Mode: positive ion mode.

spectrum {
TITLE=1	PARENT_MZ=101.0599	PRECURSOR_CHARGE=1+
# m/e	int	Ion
83.050	999	C5H7O+ loss of H2O
55.055	827	C4H7+ loss of CH2O2
101.060	557	C5H9O2+ precursor
59.050	311	C3H7O+ loss of C2H2O
56.965	103
74.061	99
85.029	83	C4H5O2+ loss of CH4
74.097	51
53.039	46	C4H5+ loss of CH4O2
79.018	32
57.070	27
57.034	24
61.029	20
60.045	20
91.907	19
58.066	17
97.960	17
}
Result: Likely formula C5H8O2 ([M+H]+, ion C5H9O2+). (p = 0.99). RT 5.4 min.
Structure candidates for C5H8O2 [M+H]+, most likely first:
- Acetylacetone, CC(=O)CC(C)=O 35%
- 4-Oxopentanal, CC(=O)CCC=O 10%
- Glutaraldehyde, O=CCCCC=O 9%
- other 46%

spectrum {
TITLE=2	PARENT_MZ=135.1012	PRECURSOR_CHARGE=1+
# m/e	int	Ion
73.065	999	C4H9O+ loss of C2H6O2
89.060	218	C4H9O2+ loss of C2H6O
59.050	75	C3H7O+ loss of C3H8O2
107.049	71
69.034	67	C4H5O+ loss of C2H10O2
95.050	52
74.069	31
73.029	17
117.091	14
91.055	14
57.034	14
107.086	13
88.953	11
81.071	10
}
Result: Composition C6H15O3+; not identified further. (p = 1.00). RT 5.1 min.

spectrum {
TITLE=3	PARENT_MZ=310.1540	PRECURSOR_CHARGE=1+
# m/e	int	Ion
266.128	999	C16H16N3O+ loss of C2H4O
196.075	612	C13H10NO+ loss of C5H10N2O
221.107	582	C15H13N2+ loss of C3H7NO2
310.154	493	C18H20N3O2+ precursor
222.114	376	C15H14N2+•
223.122	204	C15H15N2+ loss of C3H5NO2
267.110	187
194.061	86	C13H8NO+ loss of C5H12N2O
265.097	78	C16H13N2O2+ loss of C2H7N
249.102	73	C16H13N2O+ loss of C2H7NO
267.136	69
264.113	69	C16H14N3O+ loss of C2H6O
276.004	51
128.160	45
}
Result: Composition C18H20N3O2+; not identified further. (p = 0.99). RT 5.7 min.

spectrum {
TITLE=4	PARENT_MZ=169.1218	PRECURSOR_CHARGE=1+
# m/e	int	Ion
93.070	999	C7H9+ loss of C3H8O2
107.086	982	C8H11+ loss of C2H6O2
123.117	597	C9H15+ loss of CH2O2
133.101	569	C10H13+ loss of 2 H2O
81.070	430	C6H9+ loss of C4H8O2
109.101	413	C8H13+ loss of C2H4O2
109.065	313	C7H9O+ loss of C3H8O
105.070	258	C8H9+ loss of C2H8O2
151.111	246	C10H15O+ loss of H2O
95.086	218	C7H11+ loss of C3H6O2
123.081	206	C8H11O+ loss of C2H6O
128.951	178
91.055	140	C7H7+ loss of C3H10O2
169.122	137	C10H17O2+ precursor
69.034	135	C4H5O+ loss of C6H12O
111.081	125	C7H11O+ loss of C3H6O
99.045	108	C5H7O2+ loss of C5H10
67.055	76	C5H7+ loss of C5H10O2
71.050	64	C4H7O+ loss of C6H10O
111.044	63	C6H7O2+ loss of C4H10
141.055	60
85.029	54	C4H5O2+ loss of C6H12
134.104	52
69.070	43	C5H9+ loss of C5H8O2
128.019	43
151.076	39
110.105	33
96.961	29
}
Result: Likely formula C10H16O2 ([M+H]+, ion C10H17O2+). (p = 0.95). RT 5.4 min.

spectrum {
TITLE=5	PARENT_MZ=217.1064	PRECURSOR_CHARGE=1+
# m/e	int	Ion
69.070	999	C5H9+ loss of C5H8O5
155.070	884	C8H11O3+ loss of C2H6O2
173.080	850	C8H13O4+ loss of C2H4O
217.106	736	C10H17O5+ precursor
111.117	564	C8H15+ loss of C2H2O5
111.044	431	C6H7O2+ loss of C4H10O3
89.060	172	C4H9O2+ loss of C6H8O3
129.070	168
83.050	160	C5H7O+ loss of C5H10O4
176.984	151
101.060	121	C5H9O2+ loss of C5H8O3
131.001	98
199.096	95	C10H15O4+ loss of H2O
83.086	54	C6H11+ loss of C4H6O5
129.054	47	C6H9O3+ loss of C4H8O2
156.074	44
132.995	43
55.055	41	C4H7+ loss of C6H10O5
158.974	40
57.071	38
144.080	37
71.086	35
81.070	33
148.989	33
149.012	32
129.128	31
189.854	30
130.979	30
}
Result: Likely formula C10H16O5 ([M+H]+, ion C10H17O5+). (p = 0.88). RT 5.5 min.
Structure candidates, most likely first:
- Lactone G (AA-DEG), O=C1CCCCC(=O)OCCOCCO1 as [M+H]+ 30%
- bis(2-hydroxyethyl) hexanedioate, O=C(CCCCC(=O)OCCO)OCCO as [M+H-H2O]+ 10%
- 6-[2-(2-hydroxyethoxy)ethoxy]-6-oxohexanoic acid, O=C(O)CCCCC(=O)OCCOCCO as [M+H-H2O]+ 3%
- other 57%

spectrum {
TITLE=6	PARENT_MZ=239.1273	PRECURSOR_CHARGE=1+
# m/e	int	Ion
105.034	999	C7H5O+ loss of C6H14O3
163.075	780	C10H11O2+ loss of C3H8O2
59.050	325	C3H7O+ loss of C10H12O3
103.076	57	C5H11O2+ loss of C8H8O2
91.055	57	C7H7+ loss of C6H12O4
95.086	56	C7H11+ loss of C6H8O4
89.060	47	C4H9O2+ loss of C9H10O2
106.037	44
164.078	42
177.053	38
218.799	36
170.919	34
67.055	29
}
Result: Likely formula C13H18O4 ([M+H]+, ion C13H19O4+). (p = 0.99). RT 5.5 min.
Structure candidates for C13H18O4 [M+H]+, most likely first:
- 2-[2-(2-methoxyethoxy)ethoxy]-1-phenylethanone, COCCOCCOCC(=O)c1ccccc1 14%
- 1-(2-hydroxypropoxy)propan-2-yl benzoate, CC(O)COCC(C)OC(=O)c1ccccc1 9%
- other 77%

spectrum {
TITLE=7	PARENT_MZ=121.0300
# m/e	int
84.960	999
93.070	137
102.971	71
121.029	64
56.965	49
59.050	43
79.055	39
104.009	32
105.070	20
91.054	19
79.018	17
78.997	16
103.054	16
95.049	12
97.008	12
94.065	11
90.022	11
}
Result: No annotation. RT 5.6 min.

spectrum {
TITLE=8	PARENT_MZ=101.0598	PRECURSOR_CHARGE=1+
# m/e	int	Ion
83.050	999	C5H7O+ loss of H2O
55.055	601	C4H7+ loss of CH2O2
101.060	562	C5H9O2+ precursor
59.050	258	C3H7O+ loss of C2H2O
56.966	113
85.029	96	C4H5O2+ loss of CH4
74.061	95
74.097	88
84.960	36
79.018	32
57.034	32
53.039	27
58.066	22
88.023	20
61.029	20
57.071	17
56.058	16
73.065	15
91.024	15
70.013	14
55.019	13
66.027	13
}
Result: Composition C5H9O2+; not identified further. (p = 1.00). RT 5.2 min.

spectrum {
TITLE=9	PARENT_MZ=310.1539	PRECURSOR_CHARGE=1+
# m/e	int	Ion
266.128	999	C16H16N3O+ loss of C2H4O
196.076	822	C13H10NO+ loss of C5H10N2O
310.154	803	C18H20N3O2+ precursor
221.107	719	C15H13N2+ loss of C3H7NO2
222.114	539	C15H14N2+•
223.122	223	C15H15N2+ loss of C3H5NO2
264.113	181	C16H14N3O+ loss of C2H6O
267.112	180	C16H15N2O2+ loss of C2H5N
194.061	103	C13H8NO+ loss of C5H12N2O
249.103	93	C16H13N2O+ loss of C2H7NO
295.131	73
88.076	64	C4H10NO+
265.097	56	C16H13N2O2+ loss of C2H7N
250.061	49
182.927	48
79.058	40
72.918	37
}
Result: Composition C18H20N3O2+; not identified further. (p = 0.99). RT 5.1 min.

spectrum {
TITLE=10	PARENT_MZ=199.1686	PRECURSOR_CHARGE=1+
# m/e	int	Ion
69.070	999	C5H9+ loss of C7H14O2
111.117	516	C8H15+ loss of C4H8O2
74.097	191
128.951	72
96.961	58
55.055	57	C4H7+ loss of C8H16O2
83.086	53	C6H11+ loss of C6H12O2
114.972	52
163.148	45	C12H19+ loss of 2 H2O
67.055	45	C5H7+ loss of C7H16O2
100.076	44
121.101	42	C9H13+ loss of C3H10O2
81.070	41	C6H9+ loss of C6H14O2
97.065	38
112.120	25
135.945	24
70.074	24
158.961	20
93.070	19
111.081	19
107.086	18
106.992	18
176.981	17
69.034	17
123.117	16
57.070	16
95.086	16
123.081	13
}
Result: Likely formula C12H22O2 ([M+H]+, ion C12H23O2+). (p = 0.90). RT 5.5 min.

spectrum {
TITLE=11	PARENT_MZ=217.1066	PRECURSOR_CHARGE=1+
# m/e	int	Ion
69.070	999	C5H9+ loss of C5H8O5
173.081	807	C8H13O4+ loss of C2H4O
155.070	768	C8H11O3+ loss of C2H6O2
217.106	736	C10H17O5+ precursor
111.117	549	C8H15+ loss of C2H2O5
111.044	473	C6H7O2+ loss of C4H10O3
89.060	186	C4H9O2+ loss of C6H8O3
129.070	158
101.060	136	C5H9O2+ loss of C5H8O3
83.050	127	C5H7O+ loss of C5H10O4
129.055	102	C6H9O3+ loss of C4H8O2
55.055	62	C4H7+ loss of C6H10O5
176.984	60
132.995	52
130.979	46
199.097	42	C10H15O4+ loss of H2O
67.055	40	C5H7+ loss of C5H10O5
131.001	40
156.074	40
57.070	39
83.086	38
158.974	36
112.121	32
198.958	31
134.144	27
144.080	27
71.086	26
73.066	23
}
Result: Likely formula C10H16O5 ([M+H]+, ion C10H17O5+). (p = 0.88). RT 5.3 min.
Structure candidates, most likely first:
- Lactone G (AA-DEG), O=C1CCCCC(=O)OCCOCCO1 as [M+H]+ 30%
- bis(2-hydroxyethyl) hexanedioate, O=C(CCCCC(=O)OCCO)OCCO as [M+H-H2O]+ 10%
- 6-[2-(2-hydroxyethoxy)ethoxy]-6-oxohexanoic acid, O=C(O)CCCCC(=O)OCCOCCO as [M+H-H2O]+ 3%
- other 57%

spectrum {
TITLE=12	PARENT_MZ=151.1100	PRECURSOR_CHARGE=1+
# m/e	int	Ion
73.065	999	C4H9O+ loss of C6H6
89.060	895
93.070	722	C7H9+ loss of C3H6O
107.086	607	C8H11+ loss of C2H4O
59.050	421	C3H7O+ loss of C7H8
109.065	390	C7H9O+ loss of C3H6
133.101	377	C10H13+ loss of H2O
135.101	371
151.111	362	C10H15O+ precursor
105.070	283	C8H9+ loss of C2H6O
132.958	233
81.070	222	C6H9+ loss of C4H6O
95.086	168	C7H11+ loss of C3H4O
109.102	168	C8H13+ loss of C2H2O
117.091	148
78.998	133
95.050	122	C6H7O+ loss of C4H8
123.081	116	C8H11O+ loss of C2H4
133.008	113
91.054	76	C7H7+ loss of C3H8O
79.055	63	C6H7+ loss of C4H8O
67.055	54	C5H7+ loss of C5H8O
123.117	46	C9H15+ loss of CO
134.002	35
97.008	33
132.998	33
142.950	32
90.064	31
}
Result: Composition C10H15O+; not identified further. (p = 0.92). RT 5.3 min.

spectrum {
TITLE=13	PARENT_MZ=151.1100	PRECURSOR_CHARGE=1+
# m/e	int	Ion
73.065	999	C4H9O+ loss of C6H6
89.060	938
93.070	639	C7H9+ loss of C3H6O
107.086	596	C8H11+ loss of C2H4O
59.050	391	C3H7O+ loss of C7H8
151.111	359	C10H15O+ precursor
135.101	358
109.065	343	C7H9O+ loss of C3H6
133.101	304	C10H13+ loss of H2O
117.091	243
105.070	226	C8H9+ loss of C2H6O
132.958	175
81.070	150	C6H9+ loss of C4H6O
133.007	150
109.101	126	C8H13+ loss of C2H2O
95.086	110	C7H11+ loss of C3H4O
123.080	70	C8H11O+ loss of C2H4
67.055	68	C5H7+ loss of C5H8O
95.050	65	C6H7O+ loss of C4H8
123.117	62	C9H15+ loss of CO
78.998	61
91.054	35
97.007	34
79.055	33
133.016	32
114.948	28
71.050	25
}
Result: Composition C10H15O+; not identified further. (p = 0.92). RT 5.6 min.

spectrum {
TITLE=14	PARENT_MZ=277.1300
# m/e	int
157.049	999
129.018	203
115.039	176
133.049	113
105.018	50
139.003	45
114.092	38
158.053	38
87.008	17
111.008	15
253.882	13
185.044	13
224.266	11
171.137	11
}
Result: No confident match or formula. RT 5.1 min.

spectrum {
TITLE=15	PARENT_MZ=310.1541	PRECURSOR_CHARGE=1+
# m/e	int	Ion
266.128	999	C16H16N3O+ loss of C2H4O
196.075	798	C13H10NO+ loss of C5H10N2O
310.153	631	C18H20N3O2+ precursor
221.107	536	C15H13N2+ loss of C3H7NO2
222.114	328
267.113	240	C16H15N2O2+ loss of C2H5N
223.122	206	C15H15N2+ loss of C3H5NO2
264.113	145	C16H14N3O+ loss of C2H6O
194.061	79	C13H8NO+ loss of C5H12N2O
265.095	72
249.102	52	C16H13N2O+ loss of C2H7NO
239.119	51	C15H15N2O+ loss of C3H5NO
101.060	50	C5H9O2+
88.076	48	C4H10NO+
224.070	48	C14H10NO2+ loss of C4H10N2
59.050	47	C3H7O+
197.078	46
192.081	44	C14H10N+ loss of C4H10N2O2
118.943	36
99.043	31
55.971	29
}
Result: Composition C18H20N3O2+; not identified further. (p = 0.99). RT 5.5 min.

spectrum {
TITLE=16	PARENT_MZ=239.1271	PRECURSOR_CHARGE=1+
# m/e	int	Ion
105.034	999	C7H5O+ loss of C6H14O3
163.075	780	C10H11O2+ loss of C3H8O2
59.050	330	C3H7O+ loss of C10H12O3
91.055	171	C7H7+ loss of C6H12O4
149.023	64
103.076	55	C5H11O2+ loss of C8H8O2
71.027	50
161.010	47
59.052	43
115.946	42
89.060	41	C4H9O2+ loss of C9H10O2
65.033	40
197.155	39
}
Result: Likely formula C13H18O4 ([M+H]+, ion C13H19O4+). (p = 0.98). RT 5.3 min.
Structure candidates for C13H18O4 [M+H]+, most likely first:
- 2-[2-(2-methoxyethoxy)ethoxy]-1-phenylethanone, COCCOCCOCC(=O)c1ccccc1 14%
- 1-(2-hydroxypropoxy)propan-2-yl benzoate, CC(O)COCC(C)OC(=O)c1ccccc1 9%
- other 77%

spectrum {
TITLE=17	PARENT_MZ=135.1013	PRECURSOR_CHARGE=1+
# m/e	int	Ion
73.065	999	C4H9O+ loss of C2H6O2
89.060	167	C4H9O2+ loss of C2H6O
59.050	64	C3H7O+ loss of C3H8O2
95.049	28
107.049	25
73.029	20
107.086	20
69.034	19
91.055	19
70.943	18
117.091	17
114.920	14
108.146	14
}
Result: Composition C6H15O3+; not identified further. Class: Organooxygen compounds. (p = 1.00). RT 5.3 min.

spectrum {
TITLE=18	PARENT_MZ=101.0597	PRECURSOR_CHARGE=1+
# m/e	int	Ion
83.050	999	C5H7O+ loss of H2O
55.055	765	C4H7+ loss of CH2O2
101.060	566	C5H9O2+ precursor
59.050	301	C3H7O+ loss of C2H2O
56.965	271
79.018	152
85.029	132	C4H5O2+ loss of CH4
74.061	113
74.097	83
70.013	45
57.070	40	C4H9+ loss of CO2
53.039	35
88.024	34
55.019	25
73.029	24
57.034	22
58.066	16
60.045	15
61.029	15
55.896	14
}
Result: Likely formula C5H8O2 ([M+H]+, ion C5H9O2+). (p = 0.99). RT 5.6 min.
Structure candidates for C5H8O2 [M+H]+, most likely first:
- Acetylacetone, CC(=O)CC(C)=O 35%
- 4-Oxopentanal, CC(=O)CCC=O 10%
- Glutaraldehyde, O=CCCCC=O 9%
- other 46%

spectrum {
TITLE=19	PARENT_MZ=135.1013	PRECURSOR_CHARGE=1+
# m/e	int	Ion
73.065	999	C4H9O+ loss of C2H6O2
89.060	221	C4H9O2+ loss of C2H6O
59.050	68	C3H7O+ loss of C3H8O2
69.034	61	C4H5O+ loss of C2H10O2
107.049	59
95.049	52
107.086	40
74.069	31
57.034	28
73.029	28
91.054	25
79.055	22
88.953	22
117.091	20
70.942	20
135.101	16	C6H15O3+ precursor
81.070	13
99.044	11
93.070	10
}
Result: Composition C6H15O3+; not identified further. (p = 1.00). RT 5.5 min.

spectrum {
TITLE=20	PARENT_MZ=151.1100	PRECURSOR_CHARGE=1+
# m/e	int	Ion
73.065	999	C4H9O+ loss of C6H6
89.060	847
93.070	686	C7H9+ loss of C3H6O
107.086	564	C8H11+ loss of C2H4O
151.111	427	C10H15O+ precursor
133.101	342	C10H13+ loss of H2O
135.101	338
109.065	336	C7H9O+ loss of C3H6
59.050	329	C3H7O+ loss of C7H8
105.070	256	C8H9+ loss of C2H6O
91.055	186	C7H7+ loss of C3H8O
117.091	156
109.101	143	C8H13+ loss of C2H2O
81.070	143	C6H9+ loss of C4H6O
95.086	117	C7H11+ loss of C3H4O
133.008	88
95.049	88	C6H7O+ loss of C4H8
123.081	59	C8H11O+ loss of C2H4
123.117	57	C9H15+ loss of CO
67.055	54	C5H7+ loss of C5H8O
79.055	53	C6H7+ loss of C4H8O
97.008	49
132.958	49
78.997	49
110.008	43
128.020	34
133.066	31
86.993	27
}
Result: Composition C10H15O+; not identified further. (p = 0.92). RT 5.5 min.

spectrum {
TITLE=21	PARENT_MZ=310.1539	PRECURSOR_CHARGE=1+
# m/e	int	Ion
266.128	999	C16H16N3O+ loss of C2H4O
196.075	830	C13H10NO+ loss of C5H10N2O
310.154	772	C18H20N3O2+ precursor
221.107	726	C15H13N2+ loss of C3H7NO2
222.115	516	C15H14N2+•
194.060	259	C13H8NO+ loss of C5H12N2O
264.113	222	C16H14N3O+ loss of C2H6O
267.113	207	C16H15N2O2+ loss of C2H5N
223.121	189
249.102	86	C16H13N2O+ loss of C2H7NO
101.060	56	C5H9O2+
198.035	49
211.155	49
265.097	49	C16H13N2O2+ loss of C2H7N
88.076	45	C4H10NO+
197.108	41	C13H13N2+ loss of C5H7NO2
94.944	37
}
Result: Composition C18H20N3O2+; not identified further. (p = 0.99). RT 5.3 min.

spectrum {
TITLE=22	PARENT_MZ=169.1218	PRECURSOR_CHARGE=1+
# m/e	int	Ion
107.086	999	C8H11+ loss of C2H6O2
93.070	936	C7H9+ loss of C3H8O2
123.117	743	C9H15+ loss of CH2O2
133.101	495	C10H13+ loss of 2 H2O
109.101	480	C8H13+ loss of C2H4O2
81.070	431	C6H9+ loss of C4H8O2
151.112	420	C10H15O+ loss of H2O
95.086	315	C7H11+ loss of C3H6O2
128.951	246
123.080	202	C8H11O+ loss of C2H6O
109.065	188	C7H9O+ loss of C3H8O
105.070	160	C8H9+ loss of C2H8O2
111.081	160	C7H11O+ loss of C3H6O
91.055	95	C7H7+ loss of C3H10O2
169.122	79	C10H17O2+ precursor
99.044	74	C5H7O2+ loss of C5H10
95.049	73	C6H7O+ loss of C4H10O
69.034	70	C4H5O+ loss of C6H12O
141.054	67
67.055	65	C5H7+ loss of C5H10O2
79.055	62	C6H7+ loss of C4H10O2
111.044	53	C6H7O2+ loss of C4H10
71.050	47	C4H7O+ loss of C6H10O
117.055	46
94.074	46
96.961	45
57.034	43	C3H5O+ loss of C7H12O
83.050	41	C5H7O+ loss of C5H10O
}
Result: Likely formula C10H16O2 ([M+H]+, ion C10H17O2+). (p = 0.96). RT 5.2 min.

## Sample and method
Listed for the study as a whole: Bacteria, Fungi
Acquired on: Q Exactive Plus
Study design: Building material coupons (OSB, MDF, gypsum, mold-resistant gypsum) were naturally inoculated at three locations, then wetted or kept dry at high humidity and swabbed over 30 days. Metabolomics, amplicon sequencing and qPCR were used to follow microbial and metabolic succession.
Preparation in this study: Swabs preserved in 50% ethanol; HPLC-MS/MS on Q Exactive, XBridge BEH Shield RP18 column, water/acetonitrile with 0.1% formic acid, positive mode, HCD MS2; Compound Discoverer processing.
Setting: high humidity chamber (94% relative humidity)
Material: building material coupon swab
Title: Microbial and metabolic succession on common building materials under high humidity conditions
